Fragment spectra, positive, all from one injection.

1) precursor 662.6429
262.2524,7 (C18H32N+)
264.2681,27 (C18H34N+)
278.2843,3
282.2794,3
614.6230,2
626.6232,9 (C43H80NO+ loss of 2 H2O)
644.6315,100 (C43H82NO2+ loss of H2O)
662.6367,37
-> The ion is C43H84NO3+. Class: Sphingolipids. RT = 520 s

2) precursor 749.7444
264.2677,18 (C18H34N+)
282.2792,3
432.3508,2
433.3533,3
614.6206,8
632.6321,100 (C42H82NO2+)
650.6430,31 (C42H84NO3+ loss of C6H13N)
749.7459,34 (precursor)
-> [M+NH4]+ of Cer 48:2;O2, C48H93NO3. RT = 528 s

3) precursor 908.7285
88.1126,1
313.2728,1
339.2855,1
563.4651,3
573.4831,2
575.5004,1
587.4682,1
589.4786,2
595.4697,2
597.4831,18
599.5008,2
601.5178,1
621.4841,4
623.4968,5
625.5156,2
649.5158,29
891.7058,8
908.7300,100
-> No annotation. RT = 567 s

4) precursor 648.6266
252.2676,4 (C17H34N+)
262.2520,4
264.2683,41 (C18H34N+)
282.2791,8 (C18H36NO+)
600.6058,4
612.6059,15 (C42H78NO+ loss of 2 H2O)
630.6154,100 (C42H80NO2+ loss of H2O)
648.6263,30 (precursor)
-> Head-group and chain ions give ceramide: Cer 18:1;O2/24:1, C42H81NO3, [M+H]+. RT = 508 s

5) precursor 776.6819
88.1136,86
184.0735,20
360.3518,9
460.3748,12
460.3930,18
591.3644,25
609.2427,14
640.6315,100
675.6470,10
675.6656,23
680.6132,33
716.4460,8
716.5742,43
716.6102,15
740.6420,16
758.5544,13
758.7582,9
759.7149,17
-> No confident match or formula. RT = 555 s

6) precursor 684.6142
183.1725,2
383.3159,5 (C23H43O4+)
411.3459,15 (C25H47O4+)
439.3768,40 (C27H51O4+)
467.4088,65 (C29H55O4+)
495.4399,12 (C31H59O4+)
523.4716,9 (C33H63O4+)
684.6110,100 (precursor)
-> Level 3: TG 38:0 | C41H78O6 | [M+NH4]+. RT = 546 s

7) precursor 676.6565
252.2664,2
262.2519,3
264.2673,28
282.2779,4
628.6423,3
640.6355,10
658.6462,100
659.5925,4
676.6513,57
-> No confident match or formula. RT = 536 s

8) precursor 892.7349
259.2046,2 (C18H27O+)
261.2220,1 (C18H29O+)
337.2738,3 (C21H37O3+)
547.4678,2
571.4686,3
573.4847,12
575.5015,3 (C37H67O4+)
577.5160,2
593.4504,1
593.5090,3
595.4695,22 (C39H63O4+)
597.4850,20 (C39H65O4+)
599.5007,18 (C39H67O4+)
619.5256,4
621.4837,4
857.6946,3
875.7081,20 (C57H95O6+ loss of NH3)
892.7324,100 (precursor)
-> [M+NH4]+ of TG 54:8, C57H94O6 (rule-based lipid annotation). Sum composition; the individual chains are not resolved. RT = 581 s

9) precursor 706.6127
147.1154,3
161.1331,3
243.2097,2
303.2292,5
367.3355,69 (C27H43+)
369.3520,100 (C27H45+)
385.3450,3
671.5767,28 (C47H75O2+ loss of H2O + NH3)
688.6011,2
688.6829,3
689.5875,3
706.6075,30 (precursor)
-> [M+NH4]+ of CE 20:4;O, C47H76O3. RT = 554 s

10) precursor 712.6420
183.1724,1
211.2058,1
343.2254,1
369.3514,1
411.3454,10 (C25H47O4+)
439.3776,36 (C27H51O4+)
467.4095,22 (C29H55O4+)
495.4388,43 (C31H59O4+)
523.4712,8 (C33H63O4+)
551.5040,13 (C35H67O4+)
579.5399,3
712.6411,100 (precursor)
-> Lipid: TG 40:0 (C43H82O6, [M+NH4]+). RT = 568 s

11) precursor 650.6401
252.2674,3
264.2680,27 (C18H34N+)
265.2724,4
282.2784,4 (C18H36NO+)
563.4038,4
602.6044,2
614.6217,9 (C42H80NO+ loss of 2 H2O)
632.6316,100 (C42H82NO2+ loss of H2O)
650.6393,36 (precursor)
-> C42H84NO3+; most likely C42H83NO3 as [M+H]+. No structure assigned. RT = 499 s

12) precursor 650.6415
252.2680,5 (C17H34N+)
264.2685,43 (C18H34N+)
282.2787,8 (C18H36NO+)
602.6219,3
614.6213,14 (C42H80NO+ loss of 2 H2O)
632.6315,100 (C42H82NO2+ loss of H2O)
650.6422,26 (precursor)
-> Fragments are those of a ceramide. Mass fits Cer 18:1;O2/24:0, C42H83NO3, as [M+H]+. RT = 527 s

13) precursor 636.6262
252.2684,7 (C17H34N+)
264.2684,48 (C18H34N+)
282.2792,11 (C18H36NO+)
354.3730,2
588.6056,5 (C40H78NO+ loss of CH4O2)
600.6066,19 (C41H78NO+ loss of 2 H2O)
618.6165,100 (C41H80NO2+ loss of H2O)
636.6273,28 (precursor)
-> Fragments are those of a ceramide. Mass fits Cer 18:1;O2/23:0, C41H81NO3, as [M+H]+. Double-bond positions are not determined. RT = 517 s

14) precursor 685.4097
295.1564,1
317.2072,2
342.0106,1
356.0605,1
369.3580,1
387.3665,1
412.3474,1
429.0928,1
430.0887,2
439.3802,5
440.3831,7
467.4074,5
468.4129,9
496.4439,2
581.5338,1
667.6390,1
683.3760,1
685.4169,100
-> Not annotated. RT = 541 s

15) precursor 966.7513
201.1636,1 (C15H21+)
267.2092,1
285.2188,1
337.2729,2 (C21H37O3+)
619.4757,2
621.4857,11 (C41H65O4+)
645.4819,2
647.5015,13 (C43H67O4+)
669.4854,2 (C45H65O4+)
671.4998,2
949.7195,5
966.7487,100 (precursor)
-> The ion is C63H100NO6+. Class: Glycerolipids. RT = 574 s

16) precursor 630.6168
252.2680,3 (C17H34N+)
262.2538,1
264.2679,36 (C18H34N+)
282.2782,6 (C18H36NO+)
600.6107,3 (C41H78NO+ loss of CH2O)
612.6053,10 (C42H78NO+ loss of H2O)
630.6155,100
-> The ion is C42H80NO2+. Class: Sphingolipids. RT = 507 s

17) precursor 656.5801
183.1730,1
281.0097,1
309.0469,2
355.2822,1
369.3031,2
383.3153,21 (C23H43O4+)
411.3466,16 (C25H47O4+)
439.3777,61 (C27H51O4+)
467.4080,13 (C29H55O4+)
495.4425,21 (C31H59O4+)
523.4623,2
523.4780,2
591.3797,3
639.4502,2
656.5805,100 (precursor)
-> [M+NH4]+ of TG 36:0, C39H74O6 (rule-based lipid annotation). RT = 522 s

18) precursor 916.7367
201.1628,2 (C15H21+)
267.2102,2 (C20H27+)
285.2200,2 (C20H29O+)
335.2576,2 (C21H35O3+)
337.2732,6 (C21H37O3+)
571.4672,2
595.4687,11
597.4842,37
599.4998,2
603.5323,2 (C39H71O4+)
615.4948,2
617.5084,2
619.4706,12 (C41H63O4+)
621.4845,18
623.5009,5 (C41H67O4+)
881.6962,2
899.7084,17 (C59H95O6+ loss of NH3)
916.7324,100 (precursor)
-> Level 3: TG 56:10 | C59H94O6 | [M+NH4]+. RT = 576 s

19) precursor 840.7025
257.2108,2 (C15H29O3+)
287.2355,2
337.2718,3
519.4385,30 (C33H59O4+)
521.4543,12 (C33H61O4+)
541.4234,2 (C35H57O4+)
543.4383,10 (C35H59O4+)
545.4554,3 (C35H61O4+)
547.4692,4
567.4383,3 (C37H59O4+)
569.4530,2
573.4854,4 (C37H65O4+)
575.5001,4
595.4692,3 (C39H63O4+)
599.5023,5 (C39H67O4+)
623.4997,11
823.6774,13 (C53H91O6+ loss of NH3)
840.7018,100 (precursor)
-> triacylglycerol; TG 50:6; C53H90O6; [M+NH4]+. RT = 576 s

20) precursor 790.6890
184.0730,2
261.2182,2
313.2743,2 (C19H37O3+)
337.2726,1 (C21H37O3+)
491.4078,4 (C31H55O4+)
493.4235,14 (C31H57O4+)
495.4378,12
517.4236,20 (C33H57O4+)
519.4379,5
545.4537,4 (C35H61O4+)
547.4695,5 (C35H63O4+)
549.4810,2
573.4860,13 (C37H65O4+)
575.5008,23 (C37H67O4+)
601.5159,3
755.6486,1
773.6615,5 (C49H89O6+ loss of NH3)
790.6869,100 (precursor)
-> Level 3: TG 46:3 | C49H88O6 | [M+NH4]+. Only the total of carbons and double bonds is known. RT = 578 s

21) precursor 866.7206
285.2257,2
337.2722,2 (C21H37O3+)
545.4523,5
547.4697,20 (C35H63O4+)
569.4534,11
571.4683,5
573.4830,8
593.4559,3 (C39H61O4+)
593.5100,2
595.4700,4 (C39H63O4+)
597.4839,1
599.4999,9
601.5156,2
621.4836,6
623.5002,2
831.6816,1
849.6918,13
866.7165,100 (precursor)
-> Level 3: TG 52:7 | C55H92O6 | [M+NH4]+. RT = 579 s

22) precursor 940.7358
131.0848,2
159.1156,2
185.1315,2
201.1630,5 (C15H21+)
267.2099,6 (C20H27+)
285.2207,6 (C20H29O+)
337.2729,15 (C21H37O3+)
359.2569,4 (C23H35O3+)
595.4690,5
619.4701,6 (C41H63O4+)
621.4828,62
623.4994,3
643.4684,14
647.5007,2
905.6959,2
923.7081,21 (C61H95O6+ loss of NH3)
937.7258,3
940.7319,100 (precursor)
-> Lipid: TG 58:12 (C61H94O6, [M+NH4]+). RT = 572 s

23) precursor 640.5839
339.2881,28 (C21H39O3+)
341.3030,30
605.5490,100 (C39H73O4+ loss of H2O + NH3)
623.5621,7 (C39H75O5+ loss of NH3)
640.5858,40 (precursor)
-> [M+NH4]+ of DG 18:0_18:1, C39H74O5 (rule-based lipid annotation). RT = 507 s

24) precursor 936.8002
88.1129,3
339.2892,10 (C21H39O3+)
615.4956,14 (C39H67O5+)
617.5092,3
621.4836,2
623.5016,23 (C41H67O4+)
625.5171,100 (C41H69O4+)
627.5338,2
637.4811,2
649.5167,7 (C43H69O4+)
919.7349,24
-> Lipid: TG 57:7 (C60H102O6, [M+NH4]+). RT = 584 s

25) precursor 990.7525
201.1625,1
203.1786,1 (C15H23+)
267.2099,1 (C20H27+)
269.2260,1 (C20H29+)
285.2204,1
287.2366,1 (C20H31O+)
293.2256,1 (C22H29+)
311.2358,1 (C22H31O+)
359.2554,2
361.2725,1 (C23H37O3+)
385.2723,2 (C25H37O3+)
645.4846,13 (C43H65O4+)
647.5024,1
669.4854,12 (C45H65O4+)
671.5005,13
973.7239,5 (C65H97O6+ loss of NH3)
987.5889,1
990.7477,100 (precursor)
-> Tentative: TG 62:15 (C65H96O6, [M+NH4]+). Sum composition; the individual chains are not resolved. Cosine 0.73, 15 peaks. RT = 577 s

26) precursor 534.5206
88.1132,2 (C5H14N+)
121.1015,1
143.0168,1
143.1169,1
145.0119,1
252.2732,2
264.2690,20 (C18H34N+)
270.2784,1
282.2805,3 (C18H36NO+)
294.2788,4 (C19H36NO+)
330.2127,1
331.2146,1
439.1353,1
504.5190,1
516.5132,19 (C35H66NO+ loss of H2O)
517.4137,6
534.5244,100 (precursor)
-> Head-group and chain ions give ceramide: Cer 18:1;O2/17:0, C35H69NO3, [M+H-H2O]+. RT = 510 s

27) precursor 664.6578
252.2681,4
264.2681,39 (C18H34N+)
282.2786,8 (C18H36NO+)
616.6353,3
628.6368,14 (C43H82NO+ loss of 2 H2O)
646.6472,100 (C43H84NO2+ loss of H2O)
664.6584,27 (precursor)
-> Fragments are those of a ceramide. Mass fits Cer 18:1;O2/25:0, C43H85NO3, as [M+H]+. RT = 540 s

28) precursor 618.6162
250.2520,2 (C17H32N+)
252.2682,4 (C17H34N+)
264.2688,41 (C18H34N+)
282.2796,7 (C18H36NO+)
354.3733,1
588.6077,3 (C40H78NO+ loss of CH2O)
600.6078,10 (C41H78NO+ loss of H2O)
618.6179,100 (precursor)
-> The ion is C41H80NO2+. Class: Sphingolipids. RT = 520 s

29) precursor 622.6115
250.2521,2
252.2682,5 (C17H34N+)
264.2684,47 (C18H34N+)
282.2786,7 (C18H36NO+)
574.5906,3
586.5928,12 (C40H76NO+ loss of 2 H2O)
604.6017,100 (C40H78NO2+ loss of H2O)
622.6130,24 (precursor)
-> Cer 18:1;O2/22:0, C40H79NO3, [M+H]+; ceramide by its class-specific fragments. RT = 507 s

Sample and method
Sample origin: Rattus norvegicus
Study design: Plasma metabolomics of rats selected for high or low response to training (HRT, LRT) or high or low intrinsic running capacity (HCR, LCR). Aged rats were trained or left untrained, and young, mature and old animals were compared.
Sample metadata: time: 4 week of age; sex: Male; strain: high capacity runner (HCR); material: plasma; method: RP LC-QTOF; treatment: untrained control
Dataset: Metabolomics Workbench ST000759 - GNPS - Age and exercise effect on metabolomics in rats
